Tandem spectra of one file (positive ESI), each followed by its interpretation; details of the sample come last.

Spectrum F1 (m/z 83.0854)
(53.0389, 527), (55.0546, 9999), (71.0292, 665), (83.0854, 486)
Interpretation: The ion is C6H11+. Retention 5.3 min.

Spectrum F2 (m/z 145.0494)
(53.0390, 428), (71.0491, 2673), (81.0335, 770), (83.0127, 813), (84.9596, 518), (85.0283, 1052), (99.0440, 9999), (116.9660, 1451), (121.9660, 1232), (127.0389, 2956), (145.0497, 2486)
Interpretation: The ion is C6H9O4+. Retention 5.4 min.

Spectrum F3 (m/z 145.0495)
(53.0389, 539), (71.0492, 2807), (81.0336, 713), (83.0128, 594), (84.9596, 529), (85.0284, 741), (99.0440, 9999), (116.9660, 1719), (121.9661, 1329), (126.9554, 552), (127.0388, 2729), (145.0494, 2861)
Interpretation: The ion is C6H9O4+. Retention 5.5 min.

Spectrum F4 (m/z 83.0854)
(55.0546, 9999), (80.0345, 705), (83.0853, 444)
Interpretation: The ion is C6H11+. Retention 5.5 min.

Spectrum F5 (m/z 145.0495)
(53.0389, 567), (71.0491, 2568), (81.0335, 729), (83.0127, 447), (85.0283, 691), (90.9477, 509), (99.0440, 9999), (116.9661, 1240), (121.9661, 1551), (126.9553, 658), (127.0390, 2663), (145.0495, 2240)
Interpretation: The ion is C6H9O4+. Retention 5.6 min.

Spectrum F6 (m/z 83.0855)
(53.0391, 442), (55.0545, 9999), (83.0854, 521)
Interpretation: The ion is C6H11+. Retention 5.7 min.

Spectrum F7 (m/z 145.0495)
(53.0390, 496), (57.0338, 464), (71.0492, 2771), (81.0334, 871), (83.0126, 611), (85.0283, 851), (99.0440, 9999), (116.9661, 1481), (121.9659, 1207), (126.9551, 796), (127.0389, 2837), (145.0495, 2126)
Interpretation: The ion is C6H9O4+. Retention 5.7 min.

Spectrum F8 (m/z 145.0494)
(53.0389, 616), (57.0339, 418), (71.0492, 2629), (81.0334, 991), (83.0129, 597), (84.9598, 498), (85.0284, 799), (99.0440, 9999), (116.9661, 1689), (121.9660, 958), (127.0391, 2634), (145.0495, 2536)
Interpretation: The ion is C6H9O4+. Retention 5.8 min.

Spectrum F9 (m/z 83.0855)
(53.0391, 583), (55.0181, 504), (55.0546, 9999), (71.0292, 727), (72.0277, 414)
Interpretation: The ion is C6H11+. Retention 5.9 min.

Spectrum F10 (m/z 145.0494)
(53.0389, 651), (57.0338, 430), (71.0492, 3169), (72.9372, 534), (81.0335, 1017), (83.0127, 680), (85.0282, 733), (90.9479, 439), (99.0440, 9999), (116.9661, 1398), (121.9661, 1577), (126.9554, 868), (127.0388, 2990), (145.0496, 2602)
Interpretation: The ion is C6H9O4+. Retention 5.9 min.

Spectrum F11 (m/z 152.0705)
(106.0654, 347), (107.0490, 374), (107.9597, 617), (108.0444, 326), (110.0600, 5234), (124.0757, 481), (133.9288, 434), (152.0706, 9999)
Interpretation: The ion is C8H10NO2+. Retention 5.9 min.

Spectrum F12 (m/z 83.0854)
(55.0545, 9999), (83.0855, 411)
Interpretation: The ion is C6H11+. Retention 6.0 min.

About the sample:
Organism or sample type: Homo sapiens
Sample metadata: material: serum (reference material SRM 971); method: LC-MS/MS positive, data-dependent MS2 setting IE1
Project: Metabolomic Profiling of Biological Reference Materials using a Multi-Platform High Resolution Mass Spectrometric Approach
Keywords: Metabolomics, Biofluid
